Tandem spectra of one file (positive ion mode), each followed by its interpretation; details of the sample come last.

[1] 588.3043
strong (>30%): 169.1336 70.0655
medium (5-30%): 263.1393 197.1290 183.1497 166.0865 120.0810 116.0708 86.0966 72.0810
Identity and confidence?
Likely formula C29H41N5O8 ([M+H]+, ion C29H42N5O8+). It comes off at 246 s.
Peak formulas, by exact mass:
70.0655 C4H8N+
72.0810 C4H10N+
86.0966 C5H12N+
116.0708 C5H10NO2+
120.0810 C8H10N+
166.0865 C9H12NO2+
169.1336 C9H17N2O+
183.1497 C10H19N2O+
197.1290 C10H17N2O2+
263.1393 C14H19N2O3+
Structure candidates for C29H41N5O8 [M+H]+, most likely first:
CC(C)C(NC(=O)C1CCCN1)C(=O)NC(CCC(=O)O)C(=O)N1CCCC1C(=O)NC(Cc1ccccc1)C(=O)O 0.50
none of these 0.50

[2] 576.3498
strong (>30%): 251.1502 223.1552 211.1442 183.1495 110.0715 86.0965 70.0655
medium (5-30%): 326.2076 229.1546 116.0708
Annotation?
Likely formula C28H45N7O6 ([M+H]+, ion C28H46N7O6+). Class: Polypeptides. It comes off at 246 s.
Peak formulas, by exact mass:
70.0655 C4H8N+
86.0965 C5H12N+
110.0715 C5H8N3+
116.0708 C5H10NO2+
183.1495 C10H19N2O+
211.1442 C11H19N2O2+
229.1546 C11H21N2O3+
326.2076 C16H28N3O4+

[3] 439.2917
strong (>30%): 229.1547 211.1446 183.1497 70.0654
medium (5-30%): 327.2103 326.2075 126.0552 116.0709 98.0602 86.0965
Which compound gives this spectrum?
Likely formula C22H38N4O5 ([M+H]+, ion C22H39N4O5+). It comes off at 251 s.
Peak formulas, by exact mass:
70.0654 C4H8N+
86.0965 C5H12N+
98.0602 C5H8NO+
116.0709 C5H10NO2+
126.0552 C6H8NO2+
183.1497 C10H19N2O+
211.1446 C11H19N2O2+
229.1547 C11H21N2O3+
326.2075 C16H28N3O4+
Structure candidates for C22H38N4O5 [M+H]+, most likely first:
CC(C)CC(N)C(=O)N1CCCC1C(=O)N1CCCC1C(=O)NC(CC(C)C)C(=O)O 0.04
CCC(C)C(NC(=O)C1CCCN1C(=O)C1CCCN1C(=O)C(N)CC(C)C)C(=O)O (in silico) 0.04
CCC(C)C(N)C(=O)N1CCCC1C(=O)N1CCCC1C(=O)NC(C(=O)O)C(C)CC (in silico) 0.03
CCC(C)C(N)C(=O)N1CCCC1C(=O)N1CCCC1C(=O)NC(CC(C)C)C(=O)O (in silico) 0.03
none of these 0.86

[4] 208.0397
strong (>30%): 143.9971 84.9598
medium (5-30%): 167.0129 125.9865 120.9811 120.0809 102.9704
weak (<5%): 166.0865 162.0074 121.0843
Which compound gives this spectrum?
No annotation. It comes off at 265 s.

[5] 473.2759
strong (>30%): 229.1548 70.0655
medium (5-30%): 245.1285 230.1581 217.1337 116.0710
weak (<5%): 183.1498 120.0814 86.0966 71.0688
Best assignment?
Ion formula C25H37N4O5+; adduct and structure open. Class: Polypeptides. It comes off at 287 s.
Peak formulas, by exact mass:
70.0655 C4H8N+
116.0710 C5H10NO2+
217.1337 C13H17N2O+
229.1548 C11H21N2O3+
245.1285 C14H17N2O2+

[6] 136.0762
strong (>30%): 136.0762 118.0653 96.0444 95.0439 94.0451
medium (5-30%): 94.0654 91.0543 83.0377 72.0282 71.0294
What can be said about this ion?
Ion formula C8H10NO+; adduct and structure open. It comes off at 296 s.
Peak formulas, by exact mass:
91.0543 C7H7+ loss of CH3NO
94.0654 C6H8N+ loss of C2H2O
96.0444 C5H6NO+ loss of C3H4
118.0653 C8H8N+ loss of H2O
136.0762 C8H10NO+ (precursor)

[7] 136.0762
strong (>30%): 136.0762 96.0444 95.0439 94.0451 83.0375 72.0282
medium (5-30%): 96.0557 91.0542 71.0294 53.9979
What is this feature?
Ion formula C8H10NO+; adduct and structure open. It comes off at 307 s.
Peak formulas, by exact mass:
53.9979 C2NO+ loss of C6H10
91.0542 C7H7+ loss of CH3NO
96.0444 C5H6NO+ loss of C3H4
136.0762 C8H10NO+ (precursor)

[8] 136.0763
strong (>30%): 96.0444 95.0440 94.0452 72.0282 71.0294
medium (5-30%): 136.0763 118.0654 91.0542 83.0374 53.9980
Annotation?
Ion formula C8H10NO+; adduct and structure open. It comes off at 318 s.
Peak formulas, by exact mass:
53.9980 C2NO+ loss of C6H10
91.0542 C7H7+ loss of CH3NO
96.0444 C5H6NO+ loss of C3H4
118.0654 C8H8N+ loss of H2O
136.0763 C8H10NO+ (precursor)

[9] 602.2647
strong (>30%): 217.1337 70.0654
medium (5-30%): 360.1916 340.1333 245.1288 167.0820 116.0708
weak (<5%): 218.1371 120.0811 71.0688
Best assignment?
Likely formula C29H39N5O7S ([M+H]+, ion C29H40N5O7S+). Class: Polypeptides. It comes off at 321 s.
Peak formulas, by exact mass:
70.0654 C4H8N+
116.0708 C5H10NO2+
167.0820 C8H11N2O2+
217.1337 C13H17N2O+
245.1288 C14H17N2O2+
340.1333 C15H22N3O4S+
Structure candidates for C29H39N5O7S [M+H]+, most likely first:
CSCCC(NC(=O)C1CCC(=O)N1)C(=O)N1CCCC1C(=O)NC(Cc1ccccc1)C(=O)N1CCCC1C(=O)O (in silico) 0.21
none of these 0.79

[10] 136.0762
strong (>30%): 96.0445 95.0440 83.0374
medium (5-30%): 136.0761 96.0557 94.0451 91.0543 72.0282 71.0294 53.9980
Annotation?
Ion formula C8H10NO+; adduct and structure open. It comes off at 341 s.
Peak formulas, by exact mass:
53.9980 C2NO+ loss of C6H10
91.0543 C7H7+ loss of CH3NO
96.0445 C5H6NO+ loss of C3H4
136.0761 C8H10NO+ (precursor)

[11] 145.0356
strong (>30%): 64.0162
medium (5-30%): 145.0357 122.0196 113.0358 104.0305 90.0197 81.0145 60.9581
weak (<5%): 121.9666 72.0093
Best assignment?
No annotation. It comes off at 343 s.

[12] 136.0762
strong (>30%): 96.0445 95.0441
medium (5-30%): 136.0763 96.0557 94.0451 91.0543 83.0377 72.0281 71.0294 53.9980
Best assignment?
Ion formula C8H10NO+; adduct and structure open. It comes off at 353 s.
Peak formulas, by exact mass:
53.9980 C2NO+ loss of C6H10
91.0543 C7H7+ loss of CH3NO
96.0445 C5H6NO+ loss of C3H4
136.0763 C8H10NO+ (precursor)

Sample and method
Sample origin: Staphylococcus aureus
MS platform: Q Exactive
Preparation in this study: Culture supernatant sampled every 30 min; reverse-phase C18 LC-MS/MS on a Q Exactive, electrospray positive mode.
Time: 60 min
Method: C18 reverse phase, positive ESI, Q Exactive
Medium: RPMI + 10% LB
Material: culture supernatant
Strain: USA300
Project: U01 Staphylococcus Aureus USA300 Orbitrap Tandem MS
